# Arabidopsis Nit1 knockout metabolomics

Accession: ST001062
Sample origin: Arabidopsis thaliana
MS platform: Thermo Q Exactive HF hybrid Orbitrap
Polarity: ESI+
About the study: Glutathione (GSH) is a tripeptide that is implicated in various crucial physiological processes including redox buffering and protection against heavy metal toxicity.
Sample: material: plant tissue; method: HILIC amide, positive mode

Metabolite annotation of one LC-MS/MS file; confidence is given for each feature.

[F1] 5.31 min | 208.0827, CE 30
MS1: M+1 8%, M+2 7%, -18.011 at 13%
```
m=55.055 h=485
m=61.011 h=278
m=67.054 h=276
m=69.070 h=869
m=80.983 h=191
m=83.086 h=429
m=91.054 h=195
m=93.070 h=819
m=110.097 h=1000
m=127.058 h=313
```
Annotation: Best ion formula, uncertain: C8H18NOS2+.
Annotated peaks: 55.055 C4H7+; 61.011 C2H5S+; 67.054 C5H7+; 69.070 C5H9+; 80.983 CH5S2+; 83.086 C6H11+; 91.054 C7H7+; 93.070 C7H9+; 110.097 C7H12N+ (loss of CH6OS2); 127.058 C7H11S+ (loss of CH7NOS)

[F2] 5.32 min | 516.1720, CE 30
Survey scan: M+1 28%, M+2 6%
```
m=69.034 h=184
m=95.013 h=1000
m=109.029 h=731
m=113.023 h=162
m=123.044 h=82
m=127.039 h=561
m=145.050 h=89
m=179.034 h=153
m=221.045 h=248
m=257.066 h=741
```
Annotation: Ion C22H30NO13+, likely [M+NH4]+ of C22H26O13; structure open. Class: Organooxygen compounds.
Annotated peaks: 69.034 C4H5O+; 95.013 C5H3O2+; 109.029 C6H5O2+; 113.023 C5H5O3+; 123.044 C7H7O2+; 127.039 C6H7O3+; 145.050 C6H9O4+; 179.034 C9H7O4+; 221.045 C11H9O5+; 257.066 C11H13O7+

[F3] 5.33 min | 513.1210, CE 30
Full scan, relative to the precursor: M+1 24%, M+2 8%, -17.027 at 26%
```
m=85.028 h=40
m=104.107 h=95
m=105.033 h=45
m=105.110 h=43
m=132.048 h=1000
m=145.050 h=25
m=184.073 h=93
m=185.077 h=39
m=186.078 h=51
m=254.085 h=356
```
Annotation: Ion C18H29N2O11S2+, likely [M+NH4]+ of C18H25NO11S2; structure open.
Ranked candidates for C18H25NO11S2 [M+NH4]+: O=C(OCCCCC(=NOS(=O)(=O)O)SC1OC(CO)C(O)C(O)C1O)c1ccccc1 9%; 2-Benzoyloxy-1-ethylethyl glucosinolate, CCC(COC(=O)c1ccccc1)C(=NOS(=O)(=O)O)SC1OC(CO)C(O)C(O)C1O 4%; none of these 87%
Annotated peaks: 85.028 C4H5O2+; 104.107 C5H14NO+; 105.033 C7H5O+; 132.048 C5H10NOS+; 254.085 C12H16NO3S+

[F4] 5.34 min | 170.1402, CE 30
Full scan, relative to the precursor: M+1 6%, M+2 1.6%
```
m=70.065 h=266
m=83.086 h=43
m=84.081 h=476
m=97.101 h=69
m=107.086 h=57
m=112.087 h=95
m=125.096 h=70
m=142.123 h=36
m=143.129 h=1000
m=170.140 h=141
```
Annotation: Ion C7H16N5+, likely [M+H]+ of C7H15N5; structure open.
Annotated peaks: 70.065 C4H8N+; 84.081 C5H10N+ (loss of C2H6N4); 112.087 C5H10N3+ (loss of C2H6N2); 143.129 C6H15N4+ (loss of HCN); 170.140 precursor

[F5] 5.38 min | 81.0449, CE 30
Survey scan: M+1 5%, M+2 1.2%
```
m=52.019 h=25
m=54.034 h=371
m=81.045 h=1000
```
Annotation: Ion C4H5N2+, likely [M+H]+ of C4H4N2; structure open.
Ranked candidates for C4H4N2 [M+H]+: Pyrazine, c1cnccn1 16%; Pyrimidine, c1cncnc1 11%; Pyridazine, c1ccnnc1 6%; none of these 67%
Annotated peaks: 52.019 C3H2N+ (loss of CH3N); 54.034 C3H4N+ (loss of HCN); 81.045 precursor

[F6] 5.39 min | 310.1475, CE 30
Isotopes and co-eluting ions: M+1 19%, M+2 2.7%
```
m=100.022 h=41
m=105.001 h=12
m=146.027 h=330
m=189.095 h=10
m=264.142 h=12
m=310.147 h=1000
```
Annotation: Ion C16H24NO3S+, likely [M+H]+ of C16H23NO3S; structure open. Class: Carboxylic acids and derivatives.
Ranked candidates for C16H23NO3S [M+H]+: CCC(C)(C)c1ccc(OCC2NC(C(=O)O)CS2)cc1 16%; Cc1ccc(C(C)(C)C)c(OCC2NC(C(=O)O)CS2)c1 4%; none of these 80%
Annotated peaks: 100.022 C4H6NS+; 146.027 C5H8NO2S+; 310.147 precursor

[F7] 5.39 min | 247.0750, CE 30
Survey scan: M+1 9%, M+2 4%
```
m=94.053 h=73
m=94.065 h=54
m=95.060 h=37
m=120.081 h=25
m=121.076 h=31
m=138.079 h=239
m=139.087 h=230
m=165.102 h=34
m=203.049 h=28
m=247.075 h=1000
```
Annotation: Ion formula C9H15N2O4S+; adduct and structure open.
Annotated peaks: 94.053 C5H6N2+•; 94.065 C6H8N+; 95.060 C5H7N2+; 120.081 C8H10N+; 121.076 C7H9N2+; 138.079 C7H10N2O+•; 139.087 C7H11N2O+; 165.102 C9H13N2O+ (loss of H2O3S); 203.049 C7H11N2O3S+ (loss of C2H4O); 247.075 precursor

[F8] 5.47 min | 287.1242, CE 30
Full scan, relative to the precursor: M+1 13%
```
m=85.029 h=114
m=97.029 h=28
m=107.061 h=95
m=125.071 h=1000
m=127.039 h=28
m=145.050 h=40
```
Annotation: Ion C12H19N2O6+, likely [M+H]+ of C12H18N2O6; structure open.
Annotated peaks: 85.029 C4H5O2+; 107.061 C6H7N2+; 125.071 C6H9N2O+

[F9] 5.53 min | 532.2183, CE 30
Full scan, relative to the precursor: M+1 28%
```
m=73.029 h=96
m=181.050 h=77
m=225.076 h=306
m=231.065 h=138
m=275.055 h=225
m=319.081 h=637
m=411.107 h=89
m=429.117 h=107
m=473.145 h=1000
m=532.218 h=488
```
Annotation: Best ion formula, uncertain: C27H34NO10+.
Annotated peaks: 73.029 C3H5O2+; 181.050 C9H9O4+; 225.076 C11H13O5+; 231.065 C13H11O4+; 275.055 C14H11O6+; 319.081 C16H15O7+; 429.117 C22H21O9+; 473.145 C24H25O10+ (loss of C3H9N); 532.218 precursor

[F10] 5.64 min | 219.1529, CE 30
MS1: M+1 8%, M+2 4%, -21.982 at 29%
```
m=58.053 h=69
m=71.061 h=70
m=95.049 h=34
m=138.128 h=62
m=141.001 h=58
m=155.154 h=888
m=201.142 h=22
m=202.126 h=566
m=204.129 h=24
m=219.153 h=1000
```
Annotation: Ion C10H23N2OS+, likely [M+H]+ of C10H22N2OS; structure open.
Ranked candidates for C10H22N2OS [M+H]+: C[S+]([O-])CCCCCCCCC(=N)N (in silico) 19%; C[S+]([O-])CCCCCCCCC=NN (in silico) 3%; none of these 78%
Annotated peaks: 71.061 C3H7N2+; 138.128 C9H16N+ (loss of CH7NOS); 155.154 C9H19N2+ (loss of CH4OS); 202.126 C10H20NOS+ (loss of NH3); 219.153 precursor

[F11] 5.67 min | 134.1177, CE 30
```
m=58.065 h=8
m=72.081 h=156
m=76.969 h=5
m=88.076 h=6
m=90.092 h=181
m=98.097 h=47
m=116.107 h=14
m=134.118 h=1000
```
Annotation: Ion formula C6H16NO2+; adduct and structure open. Class: Organonitrogen compounds.
Annotated peaks: 58.065 C3H8N+ (loss of C3H8O2); 72.081 C4H10N+ (loss of C2H6O2); 90.092 C4H12NO+ (loss of C2H4O); 98.097 C6H12N+ (loss of 2 H2O); 116.107 C6H14NO+ (loss of H2O); 134.118 precursor

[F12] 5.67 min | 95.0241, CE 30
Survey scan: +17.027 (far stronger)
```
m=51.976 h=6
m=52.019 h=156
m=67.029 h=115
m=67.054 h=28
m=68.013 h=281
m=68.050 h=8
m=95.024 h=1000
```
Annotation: Ion formula C4H3N2O+; adduct and structure open.
Annotated peaks: 52.019 C3H2N+ (loss of HNCO); 67.029 C3H3N2+ (loss of CO); 68.013 C3H2NO+ (loss of HCN); 95.024 precursor

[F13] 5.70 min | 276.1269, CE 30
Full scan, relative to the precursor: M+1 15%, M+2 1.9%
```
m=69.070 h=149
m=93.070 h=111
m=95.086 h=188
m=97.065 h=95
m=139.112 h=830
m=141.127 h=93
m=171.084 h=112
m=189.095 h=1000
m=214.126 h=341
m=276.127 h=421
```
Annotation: Ion formula C12H22NO4S+; adduct and structure open. Class: Carboxylic acids and derivatives.
Annotated peaks: 69.070 C5H9+; 93.070 C7H9+; 95.086 C7H11+; 97.065 C6H9O+; 139.112 C9H15O+; 141.127 C9H17O+; 171.084 C9H15OS+; 189.095 C9H17O2S+ (loss of C3H5NO2); 214.126 C11H20NOS+ (loss of CH2O3); 276.127 precursor

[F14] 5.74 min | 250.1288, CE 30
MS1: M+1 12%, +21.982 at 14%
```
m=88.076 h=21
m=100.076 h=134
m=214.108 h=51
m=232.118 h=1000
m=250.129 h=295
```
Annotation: Ion C10H20NO6+, likely [M+H]+ of C10H19NO6; structure open.
Ranked candidates for C10H19NO6 [M+H]+: 1-deoxy-1-(4-morpholinyl)-alpha-d-fructopyranose, OC1COC(O)(CN2CCOCC2)C(O)C1O 25%; OCC1OC(O)(CN2CCOCC2)C(O)C1O 8%; OCC1OC(O)C(N2CCOCC2)C(O)C1O (in silico) 3%; none of these 64%
Annotated peaks: 100.076 C5H10NO+; 214.108 C10H16NO4+ (loss of 2 H2O); 232.118 C10H18NO5+ (loss of H2O); 250.129 precursor

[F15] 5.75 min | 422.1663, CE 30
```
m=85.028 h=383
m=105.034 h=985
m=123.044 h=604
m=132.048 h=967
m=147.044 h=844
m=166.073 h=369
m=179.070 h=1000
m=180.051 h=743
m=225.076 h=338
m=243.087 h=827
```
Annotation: Ion formula C17H28NO11+; adduct and structure open.
Annotated peaks: 85.028 C4H5O2+; 105.034 C7H5O+; 123.044 C7H7O2+; 147.044 C9H7O2+; 179.070 C10H11O3+; 180.051 C5H10NO6+; 225.076 C11H13O5+; 243.087 C11H15O6+

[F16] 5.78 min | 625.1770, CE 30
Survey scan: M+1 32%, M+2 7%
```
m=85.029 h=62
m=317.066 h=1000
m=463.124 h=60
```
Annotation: Ion formula C28H33O16+; adduct and structure open. Class: Flavonoids.
Annotated peaks: 85.029 C4H5O2+; 317.066 C16H13O7+; 463.124 C22H23O11+

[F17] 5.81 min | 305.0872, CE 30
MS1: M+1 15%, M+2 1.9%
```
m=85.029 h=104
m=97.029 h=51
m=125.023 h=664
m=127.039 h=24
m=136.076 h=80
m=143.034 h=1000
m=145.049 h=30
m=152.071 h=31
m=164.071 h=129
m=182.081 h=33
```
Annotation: Ion C12H17O9+, likely [M+H]+ of C12H16O9; structure open.
Annotated peaks: 85.029 C4H5O2+; 97.029 C5H5O2+; 125.023 C6H5O3+; 143.034 C6H7O4+

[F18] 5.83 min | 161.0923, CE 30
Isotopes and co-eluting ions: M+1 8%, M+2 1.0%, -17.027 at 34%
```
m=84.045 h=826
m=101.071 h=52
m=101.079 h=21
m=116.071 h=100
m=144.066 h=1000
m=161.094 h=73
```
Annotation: Ion formula C6H13N2O3+; adduct and structure open. Class: Carboxylic acids and derivatives.
Annotated peaks: 84.045 C4H6NO+ (loss of C2H7NO2); 101.071 C4H9N2O+ (loss of C2H4O2); 116.071 C5H10NO2+ (loss of CH3NO); 144.066 C6H10NO3+ (loss of NH3); 161.094 precursor

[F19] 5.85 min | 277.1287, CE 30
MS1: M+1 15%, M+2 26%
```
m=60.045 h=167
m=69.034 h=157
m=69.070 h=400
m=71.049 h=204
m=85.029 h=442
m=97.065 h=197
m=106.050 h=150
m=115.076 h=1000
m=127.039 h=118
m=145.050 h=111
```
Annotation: Ion formula C12H21O7+; adduct and structure open.
Annotated peaks: 69.034 C4H5O+; 69.070 C5H9+; 71.049 C4H7O+; 85.029 C4H5O2+; 97.065 C6H9O+; 115.076 C6H11O2+; 127.039 C6H7O3+; 145.050 C6H9O4+

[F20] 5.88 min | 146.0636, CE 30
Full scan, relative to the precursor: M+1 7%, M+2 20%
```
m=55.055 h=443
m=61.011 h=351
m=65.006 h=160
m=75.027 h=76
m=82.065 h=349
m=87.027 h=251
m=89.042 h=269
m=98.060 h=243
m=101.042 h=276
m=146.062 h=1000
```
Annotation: No confident match or formula.

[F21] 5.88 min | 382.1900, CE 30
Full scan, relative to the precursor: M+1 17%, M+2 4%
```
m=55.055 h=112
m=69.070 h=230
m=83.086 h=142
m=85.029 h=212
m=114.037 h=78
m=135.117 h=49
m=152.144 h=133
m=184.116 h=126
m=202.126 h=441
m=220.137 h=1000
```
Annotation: Ion formula C16H32NO7S+; adduct and structure open.
Annotated peaks: 55.055 C4H7+; 69.070 C5H9+; 83.086 C6H11+; 85.029 C4H5O2+; 114.037 C5H8NS+; 135.117 C10H15+; 152.144 C10H18N+; 184.116 C10H18NS+; 202.126 C10H20NOS+; 220.137 C10H22NO2S+

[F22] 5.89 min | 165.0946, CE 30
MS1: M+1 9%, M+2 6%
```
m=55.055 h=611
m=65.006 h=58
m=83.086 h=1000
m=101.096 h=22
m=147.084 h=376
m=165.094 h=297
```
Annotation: Ion formula C7H17O2S+; adduct and structure open.
Annotated peaks: 55.055 C4H7+; 65.006 CH5OS+; 83.086 C6H11+ (loss of CH6O2S); 147.084 C7H15OS+ (loss of H2O); 165.094 precursor

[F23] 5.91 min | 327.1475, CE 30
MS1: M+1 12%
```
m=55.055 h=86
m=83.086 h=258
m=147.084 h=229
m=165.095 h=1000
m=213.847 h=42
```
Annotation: Ion C13H27O7S+, likely [M+H]+ of C13H26O7S; structure open.
Ranked candidates for C13H26O7S [M+H]+: CS(=O)CCCCCCOC1OC(CO)C(O)C(O)C1O (in silico) 14%; none of these 86%
Annotated peaks: 55.055 C4H7+; 83.086 C6H11+; 147.084 C7H15OS+; 165.095 C7H17O2S+

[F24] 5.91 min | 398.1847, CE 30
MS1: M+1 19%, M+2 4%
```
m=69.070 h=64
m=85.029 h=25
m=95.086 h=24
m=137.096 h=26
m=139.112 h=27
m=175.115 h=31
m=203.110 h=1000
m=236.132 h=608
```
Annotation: Best ion formula, uncertain: C16H32NO8S+.
Annotated peaks: 69.070 C5H9+; 203.110 C10H19O2S+; 236.132 C10H22NO3S+

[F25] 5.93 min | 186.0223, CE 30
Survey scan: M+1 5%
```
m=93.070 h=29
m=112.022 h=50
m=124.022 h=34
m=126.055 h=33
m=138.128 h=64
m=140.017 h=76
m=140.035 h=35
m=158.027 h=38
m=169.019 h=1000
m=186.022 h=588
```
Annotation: Best ion formula, uncertain: C7H8NO3S+.
Annotated peaks: 112.022 C5H6NS+ (loss of C2H2O3); 140.017 C6H6NOS+ (loss of CH2O2); 169.019 C7H7NO2S+•; 186.022 precursor

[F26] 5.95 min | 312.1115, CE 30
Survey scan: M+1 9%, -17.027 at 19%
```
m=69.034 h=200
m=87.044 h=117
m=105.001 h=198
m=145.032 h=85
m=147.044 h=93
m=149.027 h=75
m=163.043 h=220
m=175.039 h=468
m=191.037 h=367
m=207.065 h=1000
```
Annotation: Best ion formula, uncertain: C11H22NO7S+.
Annotated peaks: 69.034 C4H5O+; 87.044 C4H7O2+; 105.001 C3H5O2S+; 145.032 C6H9O2S+; 147.044 C9H7O2+; 149.027 C5H9O3S+; 163.043 C6H11O3S+; 175.039 C10H7O3+; 191.037 C7H11O4S+; 207.065 C11H11O4+

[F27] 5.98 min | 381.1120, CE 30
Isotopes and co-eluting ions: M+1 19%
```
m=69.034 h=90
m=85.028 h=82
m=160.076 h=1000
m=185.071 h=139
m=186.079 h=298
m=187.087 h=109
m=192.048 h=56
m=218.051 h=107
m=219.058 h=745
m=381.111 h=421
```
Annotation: Ion formula C17H21N2O6S+; adduct and structure open. This ion alone may not settle the call.
Annotated peaks: 69.034 C4H5O+; 85.028 C4H5O2+; 160.076 C10H10NO+; 185.071 C11H9N2O+; 186.079 C11H10N2O+•; 187.087 C11H11N2O+; 192.048 C10H10NOS+; 218.051 C11H10N2OS+•; 219.058 C11H11N2OS+; 381.111 precursor

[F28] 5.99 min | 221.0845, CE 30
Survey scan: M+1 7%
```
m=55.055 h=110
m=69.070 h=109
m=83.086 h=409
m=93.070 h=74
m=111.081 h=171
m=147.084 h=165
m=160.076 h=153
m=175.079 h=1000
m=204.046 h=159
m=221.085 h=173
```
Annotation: Ion C9H17O4S+, likely [M+H]+ of C9H16O4S; structure open.
Ranked candidates for C9H16O4S [M+H]+: CS(=O)CCCCCCC(=O)C(=O)O (in silico) 16%; none of these 84%
Annotated peaks: 55.055 C4H7+; 69.070 C5H9+; 83.086 C6H11+; 93.070 C7H9+; 111.081 C7H11O+; 147.084 C7H15OS+ (loss of C2H2O3); 175.079 C8H15O2S+ (loss of CH2O2); 221.085 precursor

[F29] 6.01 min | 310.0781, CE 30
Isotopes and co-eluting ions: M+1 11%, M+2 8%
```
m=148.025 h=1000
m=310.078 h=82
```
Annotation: Best ion formula, uncertain: C11H20NO5S2+.
Ranked candidates for C11H19NO5S2 [M+H]+: CSC=CCC(=N)SC1OC(CO)C(O)C(O)C1O (in silico) 12%; none of these 88%
Annotated peaks: 148.025 C5H10NS2+; 310.078 precursor

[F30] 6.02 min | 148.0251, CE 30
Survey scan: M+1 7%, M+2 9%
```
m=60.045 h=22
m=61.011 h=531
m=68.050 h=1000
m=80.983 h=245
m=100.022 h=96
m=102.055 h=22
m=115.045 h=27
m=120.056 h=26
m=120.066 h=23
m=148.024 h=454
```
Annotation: Ion formula C5H10NS2+; adduct and structure open.
Annotated peaks: 61.011 C2H5S+ (loss of C3H5NS); 68.050 C4H6N+ (loss of CH4S2); 80.983 CH5S2+ (loss of C4H5N); 100.022 C4H6NS+ (loss of CH4S); 148.024 precursor
